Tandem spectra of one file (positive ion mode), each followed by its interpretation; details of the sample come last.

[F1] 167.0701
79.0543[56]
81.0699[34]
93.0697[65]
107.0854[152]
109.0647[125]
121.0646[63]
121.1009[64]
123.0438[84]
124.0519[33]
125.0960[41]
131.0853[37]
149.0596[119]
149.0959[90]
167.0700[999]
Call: Composition C9H11O3+; not identified further. (p = 1.00). Elutes at 148 s.
Peaks:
  79.0543 C6H7+ (C3H4O3 lost)
  81.0699 C6H9+ (C3H2O3 lost)
  93.0697 C7H9+ (C2H2O3 lost)
  109.0647 C7H9O+ (C2H2O2 lost)
  121.0646 C8H9O+ (CH2O2 lost)
  123.0438 C7H7O2+ (C2H4O lost)
  124.0519 C7H8O2+•
  149.0596 C9H9O2+ (H2O lost)
  167.0700 C9H11O3+ precursor

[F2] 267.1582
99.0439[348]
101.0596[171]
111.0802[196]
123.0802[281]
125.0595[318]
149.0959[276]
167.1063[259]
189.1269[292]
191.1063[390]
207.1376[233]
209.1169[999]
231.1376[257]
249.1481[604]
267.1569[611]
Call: Composition C15H23O4+; not identified further. (p = 1.00). Elutes at 141 s.
Peaks:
  99.0439 C5H7O2+
  101.0596 C5H9O2+
  111.0802 C7H11O+
  123.0802 C8H11O+
  125.0595 C7H9O2+
  149.0959 C10H13O+
  167.1063 C10H15O2+
  189.1269 C13H17O+ (C2H6O3 lost)
  191.1063 C12H15O2+ (C3H8O2 lost)
  207.1376 C13H19O2+ (C2H4O2 lost)
  209.1169 C12H17O3+ (C3H6O lost)
  231.1376 C15H19O2+ (2 H2O lost)
  249.1481 C15H21O3+ (H2O lost)
  267.1569 C15H23O4+ precursor

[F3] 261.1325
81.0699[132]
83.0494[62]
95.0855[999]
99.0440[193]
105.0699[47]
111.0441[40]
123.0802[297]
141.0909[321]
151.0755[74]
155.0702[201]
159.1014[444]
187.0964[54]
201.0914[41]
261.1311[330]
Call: Ion formula probably C12H21O6+. (p = 0.51). Elutes at 146 s.
Peaks:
  81.0699 C6H9+
  83.0494 C5H7O+
  95.0855 C7H11+
  99.0440 C5H7O2+
  105.0699 C8H9+
  111.0441 C6H7O2+
  123.0802 C8H11O+
  141.0909 C8H13O2+
  151.0755 C9H11O2+
  155.0702 C8H11O3+
  159.1014 C8H15O3+
  187.0964 C9H15O4+ (C3H6O2 lost)
  261.1311 C12H21O6+ precursor

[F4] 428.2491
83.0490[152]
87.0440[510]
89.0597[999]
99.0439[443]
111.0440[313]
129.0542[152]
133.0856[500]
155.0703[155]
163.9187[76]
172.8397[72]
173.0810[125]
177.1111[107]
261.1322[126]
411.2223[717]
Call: Ion C18H38NO10+, likely [M+NH4]+ of C18H34O10; structure open. (p = 0.96). Elutes at 144 s.
Peaks:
  83.0490 C5H7O+
  87.0440 C4H7O2+
  89.0597 C4H9O2+
  99.0439 C5H7O2+
  111.0440 C6H7O2+
  129.0542 C6H9O3+
  133.0856 C6H13O3+
  155.0703 C8H11O3+
  173.0810 C8H13O4+
  177.1111 C8H17O4+
  411.2223 C18H35O10+ (NH3 lost)

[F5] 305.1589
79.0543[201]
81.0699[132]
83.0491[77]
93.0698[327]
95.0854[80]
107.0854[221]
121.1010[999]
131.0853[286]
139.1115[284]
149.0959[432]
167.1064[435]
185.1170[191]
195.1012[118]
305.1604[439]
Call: Ion C14H25O7+, likely [M+H]+ of C14H24O7; structure open. (p = 0.81). Elutes at 155 s.
Peaks:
  79.0543 C6H7+
  81.0699 C6H9+
  83.0491 C5H7O+
  93.0698 C7H9+
  95.0854 C7H11+
  107.0854 C8H11+
  121.1010 C9H13+
  131.0853 C10H11+
  139.1115 C9H15O+
  149.0959 C10H13O+
  167.1064 C10H15O2+
  185.1170 C10H17O3+
  195.1012 C11H15O3+
  305.1604 C14H25O7+ precursor

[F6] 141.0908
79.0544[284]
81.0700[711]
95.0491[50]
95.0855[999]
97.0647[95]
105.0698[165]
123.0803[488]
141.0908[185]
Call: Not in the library, but it fragments like Terrein (CC=CC1=CC(=O)C(O)C1O) offset by -13.9793 = +H2 -O. Formula C8H12O2, [M+H]+. Reads as a carbonyl reduced to CH2. Possibly an in-source product of F3. Elutes at 143 s.
Peaks:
  79.0544 C6H7+ (C2H6O2 lost)
  81.0700 C6H9+ (C2H4O2 lost)
  95.0491 C6H7O+ (C2H6O lost)
  95.0855 C7H11+ (CH2O2 lost)
  97.0647 C6H9O+ (C2H4O lost)
  105.0698 C8H9+ (2 H2O lost)
  123.0803 C8H11O+ (H2O lost)
  141.0908 C8H13O2+ precursor

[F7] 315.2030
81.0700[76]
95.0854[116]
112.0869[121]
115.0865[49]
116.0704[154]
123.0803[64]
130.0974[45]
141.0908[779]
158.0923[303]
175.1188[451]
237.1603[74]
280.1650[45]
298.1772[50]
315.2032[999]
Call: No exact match. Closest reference: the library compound, CCCC=CC(=O)NC(CCCNC(=N)N)C(=O)O ([M+H]+ 271.1765), shifted by +44.0262 (+C2H4O). Formula C14H26N4O4, [M+H]+. Treat the relationship as a lead only. Elutes at 138 s.
Peaks:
  112.0869 C5H10N3+
  115.0865 C5H11N2O+
  116.0704 C5H10NO2+
  123.0803 C8H11O+
  130.0974 C5H12N3O+
  141.0908 C8H13O2+
  158.0923 C6H12N3O2+
  175.1188 C6H15N4O2+
  237.1603 C13H21N2O2+ (CH6N2O2 lost)
  315.2032 C14H27N4O4+ precursor

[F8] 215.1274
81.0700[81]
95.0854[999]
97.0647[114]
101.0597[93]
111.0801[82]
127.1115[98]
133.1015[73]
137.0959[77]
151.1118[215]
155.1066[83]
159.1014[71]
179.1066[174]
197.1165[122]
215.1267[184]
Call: Composition C11H19O4+; not identified further. (p = 0.99). Elutes at 144 s.
Peaks:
  81.0700 C6H9+
  95.0854 C7H11+
  97.0647 C6H9O+
  101.0597 C5H9O2+
  111.0801 C7H11O+
  127.1115 C8H15O+ (C3H4O3 lost)
  133.1015 C10H13+ (CH6O4 lost)
  137.0959 C9H13O+ (C2H6O3 lost)
  151.1118 C10H15O+ (CH2O2 + H2O lost)
  155.1066 C9H15O2+ (C2H4O2 lost)
  159.1014 C8H15O3+ (C3H4O lost)
  179.1066 C11H15O2+ (2 H2O lost)
  197.1165 C11H17O3+ (H2O lost)
  215.1267 C11H19O4+ precursor

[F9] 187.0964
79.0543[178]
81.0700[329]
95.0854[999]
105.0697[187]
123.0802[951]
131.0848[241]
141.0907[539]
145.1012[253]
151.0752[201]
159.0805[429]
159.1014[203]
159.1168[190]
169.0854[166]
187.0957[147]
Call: Composition C9H15O4+; not identified further. (p = 1.00). Elutes at 144 s.
Peaks:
  79.0543 C6H7+
  81.0700 C6H9+
  95.0854 C7H11+ (C2H4O4 lost)
  105.0697 C8H9+ (CH6O4 lost)
  123.0802 C8H11O+ (CH2O2 + H2O lost)
  141.0907 C8H13O2+ (CH2O2 lost)
  151.0752 C9H11O2+ (2 H2O lost)
  159.1014 C8H15O3+ (CO lost)
  169.0854 C9H13O3+ (H2O lost)
  187.0957 C9H15O4+ precursor

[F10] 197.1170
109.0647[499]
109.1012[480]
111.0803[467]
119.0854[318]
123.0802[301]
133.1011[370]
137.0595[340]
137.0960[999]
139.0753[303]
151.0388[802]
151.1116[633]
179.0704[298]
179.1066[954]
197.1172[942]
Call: Composition C11H17O3+; not identified further. (p = 0.99). Elutes at 145 s.
Peaks:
  109.0647 C7H9O+ (C4H8O2 lost)
  109.1012 C8H13+ (C3H4O3 lost)
  111.0803 C7H11O+ (C4H6O2 lost)
  119.0854 C9H11+ (C2H6O3 lost)
  123.0802 C8H11O+ (C3H6O2 lost)
  133.1011 C10H13+ (CH2O2 + H2O lost)
  137.0595 C8H9O2+ (C3H8O lost)
  137.0960 C9H13O+ (C2H4O2 lost)
  139.0753 C8H11O2+ (C3H6O lost)
  151.1116 C10H15O+ (CH2O2 lost)
  179.1066 C11H15O2+ (H2O lost)
  197.1172 C11H17O3+ precursor

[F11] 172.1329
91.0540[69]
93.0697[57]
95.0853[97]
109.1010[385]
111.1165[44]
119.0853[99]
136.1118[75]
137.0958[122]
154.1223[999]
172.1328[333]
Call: C9H17NO2, seen as [M+H]+. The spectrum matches gabapentin, NCC1(CC(=O)O)CCCCC1 (MSI level 2). Elutes at 155 s.
Peaks:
  91.0540 C7H7+ (C2H11NO2 lost)
  93.0697 C7H9+ (C2H9NO2 lost)
  95.0853 C7H11+ (C2H7NO2 lost)
  109.1010 C8H13+ (CH5NO2 lost)
  119.0853 C9H11+ (2 H2O + NH3 lost)
  136.1118 C9H14N+ (2 H2O lost)
  137.0958 C9H13O+ (H2O + NH3 lost)
  154.1223 C9H16NO+ (H2O lost)
  172.1328 C9H18NO2+ precursor

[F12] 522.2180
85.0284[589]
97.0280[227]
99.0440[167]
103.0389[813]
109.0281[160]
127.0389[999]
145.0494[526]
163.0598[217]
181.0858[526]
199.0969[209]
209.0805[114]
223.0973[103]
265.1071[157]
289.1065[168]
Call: Ion C22H36NO13+, likely [M+NH4]+ of C22H32O13; structure open. (p = 0.99). Elutes at 144 s.
Peaks:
  85.0284 C4H5O2+
  97.0280 C5H5O2+
  99.0440 C5H7O2+
  103.0389 C4H7O3+
  109.0281 C6H5O2+
  127.0389 C6H7O3+
  145.0494 C6H9O4+
  163.0598 C6H11O5+
  181.0858 C10H13O3+
  199.0969 C10H15O4+
  209.0805 C11H13O4+
  265.1071 C14H17O5+

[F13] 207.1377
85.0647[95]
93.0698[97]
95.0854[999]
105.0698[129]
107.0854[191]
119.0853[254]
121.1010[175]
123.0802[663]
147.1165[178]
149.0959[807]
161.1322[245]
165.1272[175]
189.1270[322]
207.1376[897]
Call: Composition C13H19O2+; not identified further. (p = 1.00). Elutes at 141 s.
Peaks:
  85.0647 C5H9O+
  93.0698 C7H9+
  95.0854 C7H11+
  105.0698 C8H9+
  107.0854 C8H11+
  119.0853 C9H11+ (C4H8O2 lost)
  121.1010 C9H13+ (C4H6O2 lost)
  123.0802 C8H11O+ (C5H8O lost)
  147.1165 C11H15+ (C2H4O2 lost)
  149.0959 C10H13O+ (C3H6O lost)
  161.1322 C12H17+ (CH2O2 lost)
  165.1272 C11H17O+ (C2H2O lost)
  189.1270 C13H17O+ (H2O lost)
  207.1376 C13H19O2+ precursor

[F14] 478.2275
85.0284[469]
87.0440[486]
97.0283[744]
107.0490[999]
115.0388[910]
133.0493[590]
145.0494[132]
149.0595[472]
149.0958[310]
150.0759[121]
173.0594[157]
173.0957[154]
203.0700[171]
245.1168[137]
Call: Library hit: CC(CCc1ccc(O)cc1)OC1OC(COC2OCC(O)(CO)C2O)C(O)C(O)C1O; C21H32O11; [M+NH4]+. A positional isomer or stereoisomer could give the same spectrum. Elutes at 154 s.
Peaks:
  85.0284 C4H5O2+
  87.0440 C4H7O2+
  97.0283 C5H5O2+
  107.0490 C7H7O+
  115.0388 C5H7O3+
  133.0493 C5H9O4+
  145.0494 C6H9O4+
  149.0595 C9H9O2+
  149.0958 C10H13O+
  150.0759 C5H12NO4+
  173.0594 C11H9O2+
  173.0957 C12H13O+
  203.0700 C12H11O3+
  245.1168 C15H17O3+

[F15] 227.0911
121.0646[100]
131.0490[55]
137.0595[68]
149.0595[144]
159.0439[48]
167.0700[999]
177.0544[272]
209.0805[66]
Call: Composition C11H15O5+; not identified further. (p = 1.00). Elutes at 147 s.
Peaks:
  121.0646 C8H9O+
  131.0490 C9H7O+ (C2H8O4 lost)
  137.0595 C8H9O2+ (C3H6O3 lost)
  149.0595 C9H9O2+ (C2H6O3 lost)
  159.0439 C10H7O2+ (CH8O3 lost)
  167.0700 C9H11O3+ (C2H4O2 lost)
  177.0544 C10H9O3+ (CH6O2 lost)
  209.0805 C11H13O4+ (H2O lost)

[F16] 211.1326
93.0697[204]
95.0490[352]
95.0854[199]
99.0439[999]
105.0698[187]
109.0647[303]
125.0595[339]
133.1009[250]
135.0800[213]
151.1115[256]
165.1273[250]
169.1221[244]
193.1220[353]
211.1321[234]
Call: Composition C12H19O3+; not identified further. (p = 1.00). Elutes at 140 s.
Peaks:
  93.0697 C7H9+
  95.0490 C6H7O+
  95.0854 C7H11+
  99.0439 C5H7O2+
  105.0698 C8H9+
  109.0647 C7H9O+
  125.0595 C7H9O2+ (C5H10O lost)
  133.1009 C10H13+ (C2H6O3 lost)
  151.1115 C10H15O+ (C2H4O2 lost)
  165.1273 C11H17O+ (CH2O2 lost)
  169.1221 C10H17O2+ (C2H2O lost)
  193.1220 C12H17O2+ (H2O lost)
  211.1321 C12H19O3+ precursor

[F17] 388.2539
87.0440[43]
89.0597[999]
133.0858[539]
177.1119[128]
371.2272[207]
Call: [M+NH4]+ of C16H34O9: Octaethylene glycol, OCCOCCOCCOCCOCCOCCOCCOCCO. Likely class: Organooxygen compounds. (p = 0.91). Elutes at 146 s.
Possible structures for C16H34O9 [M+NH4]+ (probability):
  Octaethylene glycol, OCCOCCOCCOCCOCCOCCOCCOCCO, p=0.91
  none of these, p=0.09
Peaks:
  87.0440 C4H7O2+
  89.0597 C4H9O2+ (piece *CCOCCO)
  133.0858 C6H13O3+ (piece *CCOCCOCCO)
  177.1119 C8H17O4+ (piece *CCOCCOCCOCCO)
  371.2272 C16H35O9+ (NH3 lost)

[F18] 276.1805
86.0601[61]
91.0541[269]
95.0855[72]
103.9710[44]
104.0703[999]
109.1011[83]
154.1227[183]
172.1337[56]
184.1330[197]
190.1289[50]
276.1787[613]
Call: Ion formula probably C13H26NO5+. (p = 0.80). Elutes at 149 s.
Peaks:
  86.0601 C4H8NO+
  91.0541 C7H7+
  95.0855 C7H11+
  104.0703 C4H10NO2+
  109.1011 C8H13+
  154.1227 C9H16NO+
  172.1337 C9H18NO2+
  184.1330 C10H18NO2+ (C3H8O3 lost)
  276.1787 C13H26NO5+ precursor

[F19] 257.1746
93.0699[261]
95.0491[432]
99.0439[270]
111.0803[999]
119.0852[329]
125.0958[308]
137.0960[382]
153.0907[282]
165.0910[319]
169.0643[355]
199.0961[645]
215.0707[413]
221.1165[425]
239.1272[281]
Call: Composition C14H25O4+; not identified further. (p = 0.94). Elutes at 153 s.
Peaks:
  93.0699 C7H9+
  95.0491 C6H7O+
  99.0439 C5H7O2+
  111.0803 C7H11O+
  119.0852 C9H11+
  137.0960 C9H13O+
  153.0907 C9H13O2+
  199.0961 C10H15O4+ (C4H10 lost)

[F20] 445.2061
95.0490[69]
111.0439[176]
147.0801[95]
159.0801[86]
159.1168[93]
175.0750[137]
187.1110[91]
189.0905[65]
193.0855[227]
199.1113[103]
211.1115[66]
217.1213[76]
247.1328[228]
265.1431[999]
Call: [M+H]+ of C21H32O10; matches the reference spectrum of CC(C=CC1(O)C2(C)COC1(C)CC(OC1OC(CO)C(O)C(O)C1O)C2)=CC(=O)O. Stereochemistry is not determined. Elutes at 151 s.
Peaks:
  95.0490 C6H7O+
  111.0439 C6H7O2+
  147.0801 C10H11O+
  159.0801 C11H11O+
  159.1168 C12H15+
  175.0750 C11H11O2+
  187.1110 C13H15O+
  189.0905 C12H13O2+
  193.0855 C11H13O3+
  199.1113 C14H15O+
  211.1115 C15H15O+
  217.1213 C14H17O2+
  247.1328 C15H19O3+
  265.1431 C15H21O4+

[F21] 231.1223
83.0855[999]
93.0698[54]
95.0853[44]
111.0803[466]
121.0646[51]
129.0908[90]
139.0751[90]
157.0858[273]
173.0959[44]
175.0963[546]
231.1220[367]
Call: Composition C11H19O5+; not identified further. (p = 0.99). Elutes at 149 s.
Possible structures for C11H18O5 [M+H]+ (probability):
  8-(oxiran-2-ylmethoxy)-8-oxooctanoic acid, O=C(O)CCCCCCC(=O)OCC1CO1, p=0.24
  O=C1CCCCCCC(=O)OC(CO)CO1 (in silico), p=0.03
  none of these, p=0.73
Peaks:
  83.0855 C6H11+
  93.0698 C7H9+
  95.0853 C7H11+
  111.0803 C7H11O+
  121.0646 C8H9O+
  129.0908 C7H13O2+
  139.0751 C8H11O2+ (C3H8O3 lost)
  157.0858 C8H13O3+ (C3H6O2 lost)
  175.0963 C8H15O4+ (C3H4O lost)
  231.1220 C11H19O5+ precursor

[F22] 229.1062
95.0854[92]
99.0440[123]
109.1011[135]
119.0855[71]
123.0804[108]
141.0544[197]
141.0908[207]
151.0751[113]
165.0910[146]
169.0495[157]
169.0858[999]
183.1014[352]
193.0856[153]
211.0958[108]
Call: Ion C11H17O5+, likely [M+H]+ of C11H16O5; structure open. (p = 0.88). Elutes at 153 s.
Peaks:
  95.0854 C7H11+
  99.0440 C5H7O2+
  109.1011 C8H13+
  119.0855 C9H11+
  123.0804 C8H11O+
  141.0544 C7H9O3+ (C4H8O2 lost)
  141.0908 C8H13O2+ (C3H4O3 lost)
  151.0751 C9H11O2+ (C2H6O3 lost)
  165.0910 C10H13O2+ (CH2O2 + H2O lost)
  169.0495 C8H9O4+ (C3H8O lost)
  169.0858 C9H13O3+ (C2H4O2 lost)
  183.1014 C10H15O3+ (CH2O2 lost)
  193.0856 C11H13O3+ (2 H2O lost)
  211.0958 C11H15O4+ (H2O lost)

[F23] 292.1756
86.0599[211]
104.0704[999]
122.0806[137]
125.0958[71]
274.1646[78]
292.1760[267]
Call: Ion C13H26NO6+, likely [M+H]+ of C13H25NO6; structure open. (p = 0.97). Elutes at 148 s.
Possible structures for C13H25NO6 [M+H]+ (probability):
  O=C(O)CCCCCCCC(=O)NC(CO)(CO)CO (in silico), p=0.20
  none of these, p=0.80
Peaks:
  86.0599 C4H8NO+
  104.0704 C4H10NO2+
  122.0806 C4H12NO3+
  274.1646 C13H24NO5+ (H2O lost)
  292.1760 C13H26NO6+ precursor

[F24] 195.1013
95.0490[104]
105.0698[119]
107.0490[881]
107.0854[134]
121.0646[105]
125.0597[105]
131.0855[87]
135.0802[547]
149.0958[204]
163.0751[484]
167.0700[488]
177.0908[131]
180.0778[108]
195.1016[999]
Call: Composition C11H15O3+; not identified further. (p = 1.00). Elutes at 138 s.
Peaks:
  95.0490 C6H7O+
  105.0698 C8H9+ (C3H6O3 lost)
  107.0490 C7H7O+ (C4H8O2 lost)
  107.0854 C8H11+ (C3H4O3 lost)
  121.0646 C8H9O+ (C3H6O2 lost)
  125.0597 C7H9O2+ (C4H6O lost)
  131.0855 C10H11+ (CH2O2 + H2O lost)
  149.0958 C10H13O+ (CH2O2 lost)
  163.0751 C10H11O2+ (CH4O lost)
  167.0700 C9H11O3+ (C2H4 lost)
  177.0908 C11H13O2+ (H2O lost)
  180.0778 C10H12O3+•
  195.1016 C11H15O3+ precursor

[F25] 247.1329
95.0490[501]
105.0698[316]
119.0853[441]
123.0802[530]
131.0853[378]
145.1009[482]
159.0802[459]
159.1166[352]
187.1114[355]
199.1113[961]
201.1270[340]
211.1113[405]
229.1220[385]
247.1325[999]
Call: Composition C15H19O3+; not identified further. (p = 1.00). Elutes at 150 s.
Peaks:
  95.0490 C6H7O+
  105.0698 C8H9+
  119.0853 C9H11+
  123.0802 C8H11O+
  131.0853 C10H11+
  145.1009 C11H13+
  159.0802 C11H11O+ (C4H8O2 lost)
  159.1166 C12H15+ (C3H4O3 lost)
  187.1114 C13H15O+ (C2H4O2 lost)
  199.1113 C14H15O+ (CH4O2 lost)
  201.1270 C14H17O+ (CH2O2 lost)
  211.1113 C15H15O+ (2 H2O lost)
  229.1220 C15H17O2+ (H2O lost)
  247.1325 C15H19O3+ precursor

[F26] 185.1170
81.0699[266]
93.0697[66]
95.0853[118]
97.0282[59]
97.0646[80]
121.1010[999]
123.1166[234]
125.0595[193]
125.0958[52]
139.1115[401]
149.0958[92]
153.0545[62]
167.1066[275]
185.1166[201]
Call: Composition C10H17O3+; not identified further. (p = 1.00). Elutes at 153 s.
Peaks:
  81.0699 C6H9+
  93.0697 C7H9+ (C3H8O3 lost)
  95.0853 C7H11+ (C3H6O3 lost)
  97.0282 C5H5O2+ (C5H12O lost)
  97.0646 C6H9O+ (C4H8O2 lost)
  121.1010 C9H13+ (CH2O2 + H2O lost)
  123.1166 C9H15+ (CH2O3 lost)
  125.0595 C7H9O2+ (C3H8O lost)
  139.1115 C9H15O+ (CH2O2 lost)
  149.0958 C10H13O+ (2 H2O lost)
  167.1066 C10H15O2+ (H2O lost)
  185.1166 C10H17O3+ precursor

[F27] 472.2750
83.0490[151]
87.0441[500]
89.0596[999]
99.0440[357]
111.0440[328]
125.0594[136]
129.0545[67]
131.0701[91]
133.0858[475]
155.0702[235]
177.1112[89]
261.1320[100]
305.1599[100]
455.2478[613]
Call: Ion C20H42NO11+, likely [M+NH4]+ of C20H38O11; structure open. (p = 0.96). Elutes at 152 s.
Possible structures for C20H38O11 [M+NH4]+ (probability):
  OCCOCCOCCOCCOC1COC2C(OCCOCCOCCO)COC12 (in silico), p=0.12
  OCCOCCOCCOCCOC=COC=COCCOCCOCCOCCO (in silico), p=0.03
  none of these, p=0.85
Peaks:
  83.0490 C5H7O+
  87.0441 C4H7O2+
  89.0596 C4H9O2+
  99.0440 C5H7O2+
  111.0440 C6H7O2+
  125.0594 C7H9O2+
  129.0545 C6H9O3+
  131.0701 C6H11O3+
  133.0858 C6H13O3+
  155.0702 C8H11O3+
  177.1112 C8H17O4+
  455.2478 C20H39O11+ (NH3 lost)

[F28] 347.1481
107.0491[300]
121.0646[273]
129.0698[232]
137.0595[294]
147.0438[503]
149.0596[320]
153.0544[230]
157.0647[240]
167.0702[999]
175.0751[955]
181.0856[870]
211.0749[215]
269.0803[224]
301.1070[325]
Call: Composition C19H23O6+; not identified further. (p = 1.00). Elutes at 149 s.
Peaks:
  107.0491 C7H7O+
  121.0646 C8H9O+
  129.0698 C10H9+
  137.0595 C8H9O2+
  147.0438 C9H7O2+
  149.0596 C9H9O2+
  153.0544 C8H9O3+
  157.0647 C11H9O+
  167.0702 C9H11O3+
  175.0751 C11H11O2+
  181.0856 C10H13O3+
  211.0749 C14H11O2+
  269.0803 C16H13O4+ (C3H10O2 lost)
  301.1070 C17H17O5+ (C2H6O lost)

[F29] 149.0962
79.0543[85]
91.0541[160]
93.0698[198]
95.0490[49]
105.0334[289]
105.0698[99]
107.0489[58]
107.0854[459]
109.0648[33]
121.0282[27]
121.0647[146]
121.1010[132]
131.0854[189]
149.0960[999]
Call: Composition C10H13O+; not identified further. (p = 1.00). Elutes at 145 s.
Peaks:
  79.0543 C6H7+ (C4H6O lost)
  91.0541 C7H7+ (C3H6O lost)
  93.0698 C7H9+ (C3H4O lost)
  95.0490 C6H7O+ (C4H6 lost)
  105.0334 C7H5O+ (C3H8 lost)
  105.0698 C8H9+ (C2H4O lost)
  107.0489 C7H7O+ (C3H6 lost)
  107.0854 C8H11+ (C2H2O lost)
  109.0648 C7H9O+ (C3H4 lost)
  121.0647 C8H9O+ (C2H4 lost)
  121.1010 C9H13+ (CO lost)
  131.0854 C10H11+ (H2O lost)
  149.0960 C10H13O+ precursor

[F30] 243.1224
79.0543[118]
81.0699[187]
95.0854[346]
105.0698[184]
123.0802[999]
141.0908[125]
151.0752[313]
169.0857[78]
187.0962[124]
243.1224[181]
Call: Composition C12H19O5+; not identified further. (p = 0.99). Elutes at 142 s.
Peaks:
  79.0543 C6H7+
  81.0699 C6H9+
  95.0854 C7H11+
  105.0698 C8H9+
  123.0802 C8H11O+
  141.0908 C8H13O2+
  151.0752 C9H11O2+ (C3H8O3 lost)
  169.0857 C9H13O3+ (C3H6O2 lost)
  187.0962 C9H15O4+ (C3H4O lost)
  243.1224 C12H19O5+ precursor

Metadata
Study organism: Homo sapiens
Instrument: Q Exactive
Preparation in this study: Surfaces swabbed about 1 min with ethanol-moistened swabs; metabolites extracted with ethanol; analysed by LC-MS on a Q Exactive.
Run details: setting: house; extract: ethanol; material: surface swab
Project: Homechem LCMS data
Tags: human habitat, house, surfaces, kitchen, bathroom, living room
